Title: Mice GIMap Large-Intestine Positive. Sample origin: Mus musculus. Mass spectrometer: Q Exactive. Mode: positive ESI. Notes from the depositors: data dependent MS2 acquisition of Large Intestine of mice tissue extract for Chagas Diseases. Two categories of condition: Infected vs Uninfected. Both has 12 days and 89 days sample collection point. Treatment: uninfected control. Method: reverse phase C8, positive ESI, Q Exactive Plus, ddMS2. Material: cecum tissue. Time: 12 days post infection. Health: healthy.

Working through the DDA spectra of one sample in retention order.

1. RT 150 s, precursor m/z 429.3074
top (above 60% of base peak): 86.096 [C5H12N+]
mid (5-25%): 70.065 [C4H8N+],199.181 [C11H23N2O+],227.175 [C12H23N2O2+],157.134 [C8H17N2O+],245.186 [C12H25N2O3+ (C9H16N2O2 lost)],185.129 [C9H17N2O2+],203.139 [C9H19N2O3+],298.212 [C15H28N3O3+ (C6H13NO2 lost)],72.081 [C4H10N+]
low (below 5%): 132.102 [C6H14NO2+]
Result: Ion C21H41N4O5+, likely [M+H]+ of C21H40N4O5; structure open.

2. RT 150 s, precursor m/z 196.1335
top (above 60% of base peak): 154.123 [C9H16NO+ (C2H2O lost)]
high (25-60%): 109.065 [C7H9O+ (C4H9NO lost)],137.096 [C9H13O+ (C2H5NO lost)]
mid (5-25%): 109.101 [C8H13+ (C3H5NO2 lost)],196.133 [precursor],136.112 [C9H14N+ (C2H4O2 lost)],60.045 [C2H6NO+ (C9H12O lost)]
low (below 5%): 67.054 [C5H7+ (C6H11NO2 lost)],119.086 [C9H11+ (C2H7NO2 lost)]
Result: Composition C11H18NO2+; not identified further.

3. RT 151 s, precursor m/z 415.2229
top (above 60% of base peak): 72.081 [C4H10N+],137.060 [C8H9O2+],86.096 [C5H12N+]
high (25-60%): 107.049 [C7H7O+],220.133 [C13H18NO2+ (C10H13NO3 lost)],415.222 [precursor],250.144 [C14H20NO3+ (C9H11NO2 lost)],237.160 [C13H21N2O2+ (C10H10O3 lost)],267.170 [C14H23N2O3+ (C9H8O2 lost)]
mid (5-25%): 70.065 [C4H8N+],179.070 [C10H11O3+],149.060 [C9H9O2+],143.118 [C7H15N2O+],199.180 [C11H23N2O+]
Result: Ion C23H31N2O5+, likely [M+H]+ of C23H30N2O5; structure open.
Candidates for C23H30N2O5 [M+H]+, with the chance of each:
- COc1cc(CCC(=O)NCCCCNC(=O)CCc2ccc(O)cc2)ccc1O (in silico), p=0.21
- other, p=0.79

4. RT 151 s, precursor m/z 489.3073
top (above 60% of base peak): 86.096 [C5H12N+],70.065 [C4H8N+],120.081 [C8H10N+]
high (25-60%): 229.155 [C11H21N2O3+],261.160 [C15H21N2O2+],233.165 [C14H21N2O+]
mid (5-25%): 116.071 [C5H10NO2+],263.139 [C14H19N2O3+],72.081 [C4H10N+],374.244 [C21H32N3O3+ (C5H9NO2 lost)],183.149 [C10H19N2O+],69.070 [C5H9+]
low (below 5%): 84.081 [C5H10N+],84.044 [C4H6NO+]
Result: Ion C26H41N4O5+, likely [M+H]+ of C26H40N4O5; structure open.
Candidates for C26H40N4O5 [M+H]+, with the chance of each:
- CCC(C)C(N)C(=O)NC(Cc1ccccc1)C(=O)NC(C(=O)N1CCCC1C(=O)O)C(C)CC (in silico), p=0.09
- CCC(C)C(N)C(=O)NC(Cc1ccccc1)C(=O)NC(CC(C)C)C(=O)N1CCCC1C(=O)O (in silico), p=0.03
- CCC(C)C(NC(=O)C(Cc1ccccc1)NC(=O)C(N)CC(C)C)C(=O)N1CCCC1C(=O)O (in silico), p=0.03
- other, p=0.85

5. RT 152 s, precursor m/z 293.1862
top (above 60% of base peak): 120.081 [C8H10N+ (C8H15NO3 lost)]
high (25-60%): 86.096 [C5H12N+]
mid (5-25%): 146.118 [C7H16NO2+ (C9H9NO lost)],70.065 [C4H8N+],293.186 [precursor],72.081 [C4H10N+],84.081 [C5H10N+],151.112 [C10H15O+ (C6H10N2O2 lost)]
low (below 5%): 275.201,81.070 [C6H9+],93.070 [C7H9+],103.054 [C8H7+ (C8H18N2O3 lost)],69.070 [C5H9+],233.165 [C14H21N2O+ (C2H4O2 lost)]
Result: Ion C16H25N2O3+, likely [M+H]+ of C16H24N2O3; structure open.
Candidates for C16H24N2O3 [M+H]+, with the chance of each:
- COC(=O)C(CC(C)C)NC(=O)C(N)Cc1ccccc1, p=0.46
- COC(=O)C(Cc1ccccc1)NC(=O)C(N)CC(C)C, p=0.07
- CCC(C)C(NC(=O)C(N)Cc1ccccc1)C(=O)OC (in silico), p=0.03
- other, p=0.44

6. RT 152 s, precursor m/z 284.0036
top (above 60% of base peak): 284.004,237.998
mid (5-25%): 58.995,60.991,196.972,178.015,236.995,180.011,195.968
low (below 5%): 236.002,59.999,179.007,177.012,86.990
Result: Unknown.

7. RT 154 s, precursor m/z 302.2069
top (above 60% of base peak): 86.096 [C5H12N+],143.118 [C7H15N2O+ (C7H13NO3 lost)]
high (25-60%): 72.081 [C4H10N+]
mid (5-25%): 171.113 [C8H15N2O2+ (C6H13NO2 lost)],75.055 [C2H7N2O+],132.102 [C6H14NO2+ (C8H14N2O2 lost)],70.065 [C4H8N+],157.134 [C8H17N2O+ (C6H11NO3 lost)],84.081 [C5H10N+],69.070 [C5H9+]
low (below 5%): 256.096
Result: Ion C14H28N3O4+, likely [M+H]+ of C14H27N3O4; structure open.
Candidates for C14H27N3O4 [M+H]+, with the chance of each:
- Ala-Val-Ile, CCC(C)C(NC(=O)C(NC(=O)C(C)N)C(C)C)C(=O)O, p=0.17
- Ala-Val-Leu, CC(C)CC(NC(=O)C(NC(=O)C(C)N)C(C)C)C(=O)O, p=0.12
- other, p=0.71

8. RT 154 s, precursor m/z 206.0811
top (above 60% of base peak): 146.060 [C9H8NO+ (C2H4O2 lost)]
mid (5-25%): 189.074,147.064,174.055 [C10H8NO2+ (CH4O lost)],178.050 [C9H8NO3+ (C2H4 lost)]
Result: Ion C11H12NO3+, likely [M+H]+ of C11H11NO3; structure open.
Candidates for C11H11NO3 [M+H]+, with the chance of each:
- Methyl oxindole-3-acetate, COC(=O)CC1C(=O)Nc2ccccc21, p=0.40
- other, p=0.60

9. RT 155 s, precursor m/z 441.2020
top (above 60% of base peak): 177.055 [C10H9O3+]
high (25-60%): 145.028 [C9H5O2+],265.155 [C14H21N2O3+ (C10H8O3 lost)]
mid (5-25%): 117.033 [C8H5O+],149.060 [C9H9O2+],89.038
low (below 5%): 441.201 [precursor]
Result: Tentative: Diferuloyl putrescine (C24H28N2O6, [M+H]+), COc1cc(C=CC(=O)NCCCCNC(=O)C=Cc2ccc(O)c(OC)c2)ccc1O, or a close isomer.

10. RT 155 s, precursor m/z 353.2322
top (above 60% of base peak): 101.060 [C5H9O2+],111.044 [C6H7O2+],55.055 [C4H7+]
high (25-60%): 83.049 [C5H7O+],317.211 [C20H29O3+ (2 H2O lost)],129.055 [C6H9O3+],91.054 [C7H7+],93.070 [C7H9+],181.086 [C10H13O3+ (C10H20O2 lost)]
mid (5-25%): 189.164 [C14H21+ (C6H12O5 lost)],119.086 [C9H11+],71.086 [C5H11+],157.101 [C12H13+ (C8H20O5 lost)],67.054 [C5H7+]
Result: Composition C20H33O5+; not identified further.

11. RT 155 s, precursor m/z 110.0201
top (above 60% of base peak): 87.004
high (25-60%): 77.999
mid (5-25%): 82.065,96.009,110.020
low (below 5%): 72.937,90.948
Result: Not annotated.

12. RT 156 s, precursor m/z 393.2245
top (above 60% of base peak): 393.225 [precursor]
mid (5-25%): 70.065 [C4H8N+],375.214 [C18H27N6O3+ (H2O lost)],86.096 [C5H12N+],120.081 [C8H10N+],72.081 [C4H10N+]
low (below 5%): 84.081 [C5H10N+],375.264,110.071 [C5H8N3+],357.254,129.102 [C6H13N2O+],84.044 [C4H6NO+],79.054 [C6H7+],87.092 [C4H11N2+]
Result: Best formula C18H28N6O4 as [M+H]+; not identified further.

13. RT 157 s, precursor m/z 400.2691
top (above 60% of base peak): 400.270 [precursor],85.028 [C4H5O2+]
high (25-60%): 70.065 [C4H8N+]
mid (5-25%): 60.081 [C3H10N+],72.081 [C4H10N+],86.096 [C5H12N+],120.081 [C8H10N+],221.154 [C14H21O2+ (C7H17NO4 lost)],119.086 [C9H11+],93.070 [C7H9+],95.086 [C7H11+],81.070 [C6H9+],67.054 [C5H7+],84.081 [C5H10N+]
Result: Fragments are those of a acylcarnitine. Mass fits CAR 14:2;O2, C21H37NO6, as [M+H]+.

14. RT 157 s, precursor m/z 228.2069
top (above 60% of base peak): 72.081 [C4H10N+ (C8H16N2O lost)]
high (25-60%): 183.149 [C10H19N2O+ (C2H7N lost)],182.060
mid (5-25%): 156.138 [C9H18NO+ (C3H8N2 lost)],86.097 [C5H12N+ (C7H14N2O lost)],70.065 [C4H8N+ (C8H18N2O lost)],84.081 [C5H10N+ (C7H16N2O lost)],194.060,166.065,110.071 [C5H8N3+ (C7H18O lost)],57.070 [C4H9+ (C8H17N3O lost)],69.070 [C5H9+ (C7H17N3O lost)],183.114,55.055 [C4H7+ (C8H19N3O lost)]
Result: Composition C12H26N3O+; not identified further.

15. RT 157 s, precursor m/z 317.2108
top (above 60% of base peak): 317.211 [precursor],187.148 [C14H19+ (C6H10O3 lost)],299.201 [C20H27O2+ (H2O lost)]
high (25-60%): 117.070 [C9H9+],131.086 [C10H11+ (C10H18O3 lost)],87.044 [C4H7O2+],91.054 [C7H7+]
mid (5-25%): 119.086 [C9H11+ (C11H18O3 lost)],105.070 [C8H9+],86.096,145.101 [C11H13+ (C9H16O3 lost)],55.055 [C4H7+],67.054 [C5H7+],93.070 [C7H9+]
Result: Formula only (level 4): ion C20H29O3+; adduct uncertain. Co-elutes with 10, which gives this ion as a fragment: possibly formed in the source.

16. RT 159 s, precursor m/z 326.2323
top (above 60% of base peak): 86.096 [C5H12N+]
high (25-60%): 132.102 [C6H14NO2+ (C12H18O2 lost)]
mid (5-25%): 326.233 [precursor],93.070 [C7H9+],308.222 [C18H30NO3+ (H2O lost)],133.101 [C10H13+ (C8H19NO4 lost)],135.117 [C10H15+ (C8H17NO4 lost)],79.054 [C6H7+],177.127 [C12H17O+ (C6H15NO3 lost)],81.070 [C6H9+],107.086 [C8H11+],69.070 [C5H9+],91.054 [C7H7+],262.217 [C17H28NO+ (CH2O2 + H2O lost)]
Result: Level 3: related to the [M+H]+ ion of JA-L-Ile, CCC=CCC1C(=O)CCC1CC(=O)NC(C(=O)O)C(C)CC, with +H2 (+2.0157 Da). Formula C18H31NO4, [M+H]+. The scaffold is a hypothesis.

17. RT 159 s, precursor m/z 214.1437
top (above 60% of base peak): 168.138 [C10H18NO+ (CH2O2 lost)],214.144 [precursor]
high (25-60%): 126.128 [C8H16N+ (C3H4O3 lost)],172.133 [C9H18NO2+ (C2H2O lost)]
mid (5-25%): 150.128 [C10H16N+ (CH2O2 + H2O lost)],86.096 [C5H12N+ (C6H8O3 lost)],69.070 [C5H9+ (C6H11NO3 lost)],70.065 [C4H8N+ (C7H12O3 lost)],112.076 [C6H10NO+ (C5H10O2 lost)],84.081 [C5H10N+ (C6H10O3 lost)],108.081 [C7H10N+ (C4H10O3 lost)],100.076 [C5H10NO+ (C6H10O2 lost)],84.044 [C4H6NO+ (C7H14O2 lost)],58.065 [C3H8N+ (C8H12O3 lost)]
Result: Ion C11H20NO3+, likely [M+H]+ of C11H19NO3; structure open.
Candidates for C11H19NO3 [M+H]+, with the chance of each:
- 4-methyl-2-[[(Z)-4-oxopent-2-en-2-yl]amino]pentanoic acid, CC(=O)C=C(C)NC(CC(C)C)C(=O)O, p=0.30
- CCC(C)C(NC(C)=CC(C)=O)C(=O)O (in silico), p=0.03
- other, p=0.67

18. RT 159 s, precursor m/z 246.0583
top (above 60% of base peak): 246.059 [precursor]
high (25-60%): 212.071 [C13H10NO2+ (H2S lost)]
mid (5-25%): 228.048 [C13H10NOS+ (H2O lost)],204.048 [C11H10NOS+ (C2H2O lost)],86.096,88.076,70.065,87.100,85.028 [C4H5O2+ (C9H7NS lost)],213.078 [C13H11NO2+•],106.086,57.070,205.131,173.084 [C11H11NO+•]
Result: Ion C13H12NO2S+, likely [M+H]+ of C13H11NO2S; structure open.

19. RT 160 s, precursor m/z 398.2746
top (above 60% of base peak): 59.049 [C3H7O+],131.070 [C6H11O3+]
mid (5-25%): 70.065,86.096,85.028 [C4H5O2+],72.081,84.081,69.070 [C5H9+],81.070 [C6H9+],93.070 [C7H9+],103.075 [C5H11O2+],110.071,380.297,381.249 [C18H37O8+ (NH3 lost)]
Result: Composition C18H40NO8+; not identified further.

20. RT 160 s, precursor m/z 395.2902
top (above 60% of base peak): 70.065 [C4H8N+],377.279 [C22H37N2O3+ (H2O lost)]
high (25-60%): 395.290 [precursor],359.269 [C22H35N2O2+ (2 H2O lost)],87.092 [C4H11N2+],67.054 [C5H7+]
mid (5-25%): 81.070 [C6H9+],72.081 [C4H10N+],177.055 [C10H9O3+],330.243 [C21H32NO2+ (CH7NO2 lost)],88.076 [C4H10NO+],147.081 [C10H11O+],86.096 [C5H12N+],95.086 [C7H11+]
Result: Composition C22H39N2O4+; not identified further.

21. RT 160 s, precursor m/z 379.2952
top (above 60% of base peak): 361.285 [C22H37N2O2+ (H2O lost)]
high (25-60%): 379.295 [precursor],72.081 [C4H10N+]
mid (5-25%): 67.054 [C5H7+],344.258 [C22H34NO2+ (H2O + NH3 lost)],81.070 [C6H9+],147.080 [C10H11O+],163.075 [C10H11O2+],175.076 [C11H11O2+],129.070 [C10H9+],69.070 [C5H9+],245.190 [C17H25O+ (C5H14N2O2 lost)],91.054 [C7H7+],95.086 [C7H11+]
Result: Ion C22H39N2O3+, likely [M+H]+ of C22H38N2O3; structure open.

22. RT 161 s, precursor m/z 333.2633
top (above 60% of base peak): 279.232 [C18H31O2+ (3 H2O lost)],81.070 [C6H9+],95.086 [C7H11+]
high (25-60%): 67.054 [C5H7+],109.101 [C8H13+]
mid (5-25%): 261.221 [C18H29O+ (H8O4 lost)],93.070 [C7H9+],69.070 [C5H9+],79.054 [C6H7+],107.086 [C8H11+],55.055 [C4H7+],121.101 [C9H13+],123.117 [C9H15+],297.243 [C18H33O3+ (2 H2O lost)]
Result: Ion C18H37O5+, likely [M+H]+ of C18H36O5; structure open.
Candidates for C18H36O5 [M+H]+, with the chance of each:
- CCCCCC(O)C(O)CC(O)CCCCCCCCC(=O)O (in silico), p=0.05
- 9,10,13-trihydroxystearic acid, CCCCCC(O)CCC(O)C(O)CCCCCCCC(=O)O, p=0.04
- 9,12,13-trihydroxyoctadecanoic acid, CCCCCC(O)C(O)CCC(O)CCCCCCCC(=O)O (in silico), p=0.03
- other, p=0.88

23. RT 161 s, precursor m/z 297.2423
top (above 60% of base peak): 279.232 [C18H31O2+ (H2O lost)],81.070 [C6H9+],95.086 [C7H11+]
high (25-60%): 67.054 [C5H7+],109.101 [C8H13+ (C10H20O3 lost)],69.070 [C5H9+],93.070 [C7H9+]
mid (5-25%): 261.221 [C18H29O+ (2 H2O lost)],79.054 [C6H7+],55.055 [C4H7+],107.086 [C8H11+ (C10H22O3 lost)],297.243 [precursor],121.101 [C9H13+ (C9H20O3 lost)],123.117 [C9H15+ (C9H18O3 lost)]
Result: Composition C18H33O3+; not identified further.

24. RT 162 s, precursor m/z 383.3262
top (above 60% of base peak): 365.316 [C22H41N2O2+ (H2O lost)],72.081 [C4H10N+]
high (25-60%): 81.070 [C6H9+],95.086 [C7H11+],67.054 [C5H7+],222.185 [C14H24NO+ (C8H19NO2 lost)],70.065 [C4H8N+],348.290 [C22H38NO2+ (H2O + NH3 lost)]
mid (5-25%): 383.328 [precursor],308.168,55.055 [C4H7+],93.070 [C7H9+],79.054 [C6H7+],85.028 [C4H5O2+]
Result: Ion C22H43N2O3+, likely [M+H]+ of C22H42N2O3; structure open.

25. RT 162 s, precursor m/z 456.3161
top (above 60% of base peak): 59.049 [C3H7O+],131.070 [C6H11O3+]
mid (5-25%): 103.075 [C5H11O2+],117.091 [C6H13O2+]
low (below 5%): 189.112 [C9H17O4+],439.291 [C21H43O9+ (NH3 lost)]
Result: Ion C21H46NO9+, likely [M+NH4]+ of C21H42O9; structure open.
Candidates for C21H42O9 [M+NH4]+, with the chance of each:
- CC(O)COC(C)COC(C)COC(C)COC(C)COC(C)COC(C)C(=O)O (in silico), p=0.15
- CC(O)COC(C)COC(C)COC(C)COC(C)COC(C)COCCC(=O)O, p=0.05
- other, p=0.80

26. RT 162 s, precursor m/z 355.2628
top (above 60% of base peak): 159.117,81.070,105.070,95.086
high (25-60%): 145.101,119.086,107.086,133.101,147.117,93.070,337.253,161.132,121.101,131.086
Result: Unknown.

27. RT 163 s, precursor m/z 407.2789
top (above 60% of base peak): 353.247 [C24H33O2+ (3 H2O lost)],371.258 [C24H35O3+ (2 H2O lost)]
high (25-60%): 389.269 [C24H37O4+ (H2O lost)],307.242 [C23H31+ (CH8O5 lost)]
mid (5-25%): 213.164 [C16H21+ (C8H18O5 lost)],243.138,145.101 [C11H13+],157.101 [C12H13+],197.133 [C15H17+],335.237 [C24H31O+ (H8O4 lost)],84.081,107.086 [C8H11+],105.070 [C8H9+],81.070 [C6H9+]
Result: Level 2: 3-alpha-7-beta-12-keto | C24H38O5 | [M+H]+ | CC(CCC(=O)O)C1CCC2C3C(O)CC4CC(O)CCC4(C)C3CC(=O)C12C

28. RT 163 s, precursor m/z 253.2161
top (above 60% of base peak): 69.070 [C5H9+ (C11H20O2 lost)],81.070 [C6H9+ (C10H20O2 lost)],95.086 [C7H11+ (C9H18O2 lost)],55.055 [C4H7+ (C12H22O2 lost)],83.086 [C6H11+ (C10H18O2 lost)],67.054 [C5H7+ (C11H22O2 lost)],217.195 [C16H25+ (2 H2O lost)]
high (25-60%): 97.101 [C7H13+ (C9H16O2 lost)],253.217 [precursor],121.101 [C9H13+ (C7H16O2 lost)],109.101 [C8H13+ (C8H16O2 lost)],235.205 [C16H27O+ (H2O lost)],93.070 [C7H9+ (C9H20O2 lost)],135.117 [C10H15+ (C6H14O2 lost)]
Result: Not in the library, but it fragments like FA 18:2;O offset by -44.0262 = -C2H4O. That gives C16H28O2 ([M+H]+). Treat the relationship as a lead only.

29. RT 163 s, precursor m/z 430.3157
top (above 60% of base peak): 85.028 [C4H5O2+],430.316 [precursor]
mid (5-25%): 60.081 [C3H10N+],287.222 [C16H31O4+ (C7H13NO2 lost)],81.070 [C6H9+]
low (below 5%): 86.096 [C5H12N+],69.070 [C5H9+],95.085 [C7H11+],228.048,67.054 [C5H7+],109.101 [C8H13+]
Result: CAR 16:1;O2, C23H43NO6, [M+H]+; acylcarnitine by its class-specific fragments.

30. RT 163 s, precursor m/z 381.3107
top (above 60% of base peak): 363.300 [C22H39N2O2+ (H2O lost)],381.312 [precursor]
high (25-60%): 72.081 [C4H10N+],69.070 [C5H9+]
mid (5-25%): 346.274 [C22H36NO2+ (H2O + NH3 lost)],59.049 [C3H7O+],163.075 [C10H11O2+],151.075 [C9H11O2+],55.055 [C4H7+],81.070 [C6H9+],292.227 [C18H30NO2+ (C4H11NO lost)],135.080 [C9H11O+],131.070 [C6H11O3+],83.086 [C6H11+]
Result: Ion formula probably C22H41N2O3+.
